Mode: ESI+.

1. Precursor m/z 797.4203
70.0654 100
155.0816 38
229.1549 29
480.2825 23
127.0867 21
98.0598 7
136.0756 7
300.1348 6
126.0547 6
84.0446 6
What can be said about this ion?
Likely formula C39H56N8O10 ([M+H]+, ion C39H57N8O10+). Likely class: Polypeptides. (p = 0.93). RT 3.1 min.
Peak assignments: 300.1348 C16H18N3O3+ | 229.1549 C11H21N2O3+ | 155.0816 C7H11N2O2+ | 136.0756 C8H10NO+ | 127.0867 C6H11N2O+ | 126.0547 C6H8NO2+ | 98.0598 C5H8NO+ | 84.0446 C4H6NO+ | 70.0654 C4H8N+

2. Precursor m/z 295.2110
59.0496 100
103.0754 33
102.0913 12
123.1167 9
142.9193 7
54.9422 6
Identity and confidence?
Likely formula C14H30O6 ([M+H]+, ion C14H31O6+). Likely class: Organooxygen compounds. (p = 0.96). RT 3.1 min.
Peak assignments: 123.1167 C9H15+ | 103.0754 C5H11O2+ | 59.0496 C3H7O+
Possible structures for C14H30O6 [M+H]+ (probability): COCCOCCCOCCCOCCOCCOC (in silico) 0.08 | CC(O)COCC(C)OCCOC(C)COCC(C)O 0.06 | CC(O)COC(C)COCCOCC(C)OCC(C)O 0.05 | OCCCOCCCOCCCOCCOCCCO (in silico) 0.03 | other 0.78

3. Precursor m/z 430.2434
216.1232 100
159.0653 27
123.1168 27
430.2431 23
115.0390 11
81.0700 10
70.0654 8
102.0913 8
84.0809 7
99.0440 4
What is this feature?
Composition C21H36NO8+; not identified further. Likely class: Carboxylic acids and derivatives. (p = 0.99). RT 3.1 min.
Peak assignments: 430.2431 precursor | 216.1232 C10H18NO4+ | 159.0653 C7H11O4+ | 123.1168 C9H15+ | 115.0390 C5H7O3+ | 102.0913 C5H12NO+ | 99.0440 C5H7O2+ | 84.0809 C5H10N+ | 81.0700 C6H9+ | 70.0654 C4H8N+

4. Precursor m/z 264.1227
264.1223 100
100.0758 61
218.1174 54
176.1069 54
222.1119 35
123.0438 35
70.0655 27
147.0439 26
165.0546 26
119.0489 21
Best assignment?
Likely formula C14H17NO4 ([M+H]+, ion C14H18NO4+). Likely class: Carboxylic acids and derivatives. (p = 0.99). RT 3.2 min.
Peak assignments: 264.1223 precursor | 222.1119 C12H16NO3+ | 218.1174 C13H16NO2+ | 176.1069 C11H14NO+ | 165.0546 C9H9O3+ | 147.0439 C9H7O2+ | 123.0438 C7H7O2+ | 119.0489 C8H7O+ | 100.0758 C5H10NO+ | 70.0655 C4H8N+
Possible structures for C14H17NO4 [M+H]+ (probability): CC(=O)C=C(C)NC(Cc1ccc(O)cc1)C(=O)O (in silico) 0.11 | other 0.89

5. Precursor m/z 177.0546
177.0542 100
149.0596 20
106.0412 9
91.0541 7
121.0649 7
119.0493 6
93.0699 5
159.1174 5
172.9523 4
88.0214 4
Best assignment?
Likely formula C10H8O3 ([M+H]+, ion C10H9O3+). (p = 0.96). RT 3.2 min.
Peak assignments: 177.0542 precursor | 149.0596 C9H9O2+ | 121.0649 C8H9O+ | 119.0493 C8H7O+ | 106.0412 C7H6O+• | 93.0699 C7H9+ | 91.0541 C7H7+

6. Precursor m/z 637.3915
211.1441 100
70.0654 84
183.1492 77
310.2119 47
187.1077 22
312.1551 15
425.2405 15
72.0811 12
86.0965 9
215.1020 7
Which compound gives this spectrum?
Likely formula C31H52N6O8 ([M+H]+, ion C31H53N6O8+). (p = 0.99). RT 3.2 min.
Peak assignments: 425.2405 C20H33N4O6+ | 312.1551 C14H22N3O5+ | 310.2119 C16H28N3O3+ | 215.1020 C9H15N2O4+ | 211.1441 C11H19N2O2+ | 187.1077 C8H15N2O3+ | 183.1492 C10H19N2O+ | 86.0965 C5H12N+ | 72.0811 C4H10N+ | 70.0654 C4H8N+

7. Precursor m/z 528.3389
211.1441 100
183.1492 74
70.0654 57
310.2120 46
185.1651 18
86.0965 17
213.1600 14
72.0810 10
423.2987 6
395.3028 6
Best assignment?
Likely formula C25H45N5O7 ([M+H]+, ion C25H46N5O7+). Likely class: Polypeptides. (p = 1.00). RT 3.3 min.
Peak assignments: 395.3028 C21H39N4O3+ | 310.2120 C16H28N3O3+ | 213.1600 C11H21N2O2+ | 211.1441 C11H19N2O2+ | 185.1651 C10H21N2O+ | 183.1492 C10H19N2O+ | 86.0965 C5H12N+ | 72.0810 C4H10N+ | 70.0654 C4H8N+

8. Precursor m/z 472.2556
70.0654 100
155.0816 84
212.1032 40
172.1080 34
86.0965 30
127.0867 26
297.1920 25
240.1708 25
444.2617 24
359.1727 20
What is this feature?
Likely formula C24H33N5O5 ([M+H]+, ion C24H34N5O5+). Likely class: Carboxylic acids and derivatives. (p = 1.00). RT 3.3 min.
Peak assignments: 444.2617 C23H34N5O4+ | 297.1920 C14H25N4O3+ | 240.1708 C12H22N3O2+ | 212.1032 C9H14N3O3+ | 172.1080 C7H14N3O2+ | 155.0816 C7H11N2O2+ | 127.0867 C6H11N2O+ | 86.0965 C5H12N+ | 70.0654 C4H8N+
Possible structures for C24H33N5O5 [M+H]+ (probability): CCC(C)C1NC(=O)CNC(=O)C2CCCN2C(=O)CNC(=O)C(Cc2ccccc2)NC1=O (in silico) 0.08 | CC(C)CC1NC(=O)CNC(=O)C2CCCN2C(=O)CNC(=O)C(Cc2ccccc2)NC1=O (in silico) 0.05 | other 0.87

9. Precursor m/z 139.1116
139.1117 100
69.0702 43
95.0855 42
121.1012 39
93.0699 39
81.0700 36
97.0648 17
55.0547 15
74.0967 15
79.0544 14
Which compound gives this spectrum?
Composition C9H15O+; not identified further. (p = 1.00). RT 3.3 min.
Peak assignments: 139.1117 precursor | 121.1012 C9H13+ | 97.0648 C6H9O+ | 95.0855 C7H11+ | 93.0699 C7H9+ | 81.0700 C6H9+ | 79.0544 C6H7+ | 69.0702 C5H9+ | 55.0547 C4H7+

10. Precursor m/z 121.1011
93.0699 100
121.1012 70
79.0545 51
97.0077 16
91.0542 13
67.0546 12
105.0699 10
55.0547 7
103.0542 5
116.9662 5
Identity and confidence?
Composition C9H13+; not identified further. (p = 1.00). RT 3.3 min.
Peak assignments: 121.1012 precursor | 105.0699 C8H9+ | 93.0699 C7H9+ | 91.0542 C7H7+ | 79.0545 C6H7+ | 67.0546 C5H7+ | 55.0547 C4H7+
Possible structures for C9H14O [M+H-H2O]+ (probability): cyclonona-2,6-dien-1-ol, OC1C=CCCC=CCC1 0.06 | nona-3,5,7-trien-2-ol, CC=CC=CC=CC(C)O 0.03 | other 0.91

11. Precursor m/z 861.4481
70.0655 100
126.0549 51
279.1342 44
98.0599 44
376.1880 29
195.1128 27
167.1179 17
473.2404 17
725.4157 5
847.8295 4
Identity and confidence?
Likely formula C44H60N8O10 ([M+H]+, ion C44H61N8O10+). (p = 0.92). RT 3.3 min.
Peak assignments: 725.4157 C40H53N8O5+ | 279.1342 C14H19N2O4+ | 195.1128 C10H15N2O2+ | 167.1179 C9H15N2O+ | 126.0549 C6H8NO2+ | 98.0599 C5H8NO+ | 70.0655 C4H8N+
Possible structures for C44H60N8O10 [M+H]+ (probability): O=C(O)C(Cc1ccc(O)cc1)NC(=O)C1CCCN1C(=O)C1CCCN1C(=O)C1CCCN1C(=O)C1CCCN1C(=O)C1CCCN1C(=O)C1CCCN1C(=O)C1CCCN1 (in silico) 0.22 | other 0.78

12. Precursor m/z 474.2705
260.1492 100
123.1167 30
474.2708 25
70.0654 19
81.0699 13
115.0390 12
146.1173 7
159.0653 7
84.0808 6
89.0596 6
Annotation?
Likely formula C23H39NO9 ([M+H]+, ion C23H40NO9+). Likely class: Carboxylic acids and derivatives. (p = 0.92). RT 3.4 min.
Peak assignments: 474.2708 precursor | 260.1492 C12H22NO5+ | 159.0653 C7H11O4+ | 146.1173 C7H16NO2+ | 123.1167 C9H15+ | 115.0390 C5H7O3+ | 89.0596 C4H9O2+ | 84.0808 C5H10N+ | 81.0699 C6H9+ | 70.0654 C4H8N+
Possible structures for C23H39NO9 [M+H]+ (probability): COC(=O)CCC(=O)OCCOCCN1C(C)(C)CC(OC(=O)CCC(=O)OC)CC1(C)C (in silico) 0.22 | other 0.78

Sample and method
Species: Homo sapiens
MS platform: Q Exactive
Preparation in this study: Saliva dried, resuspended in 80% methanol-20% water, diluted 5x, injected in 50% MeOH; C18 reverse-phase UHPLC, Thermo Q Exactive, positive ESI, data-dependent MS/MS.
Sample metadata: time: 19:00 h; extract: 80% methanol; material: saliva
Dataset: SEED - Saliva Dataset
Repository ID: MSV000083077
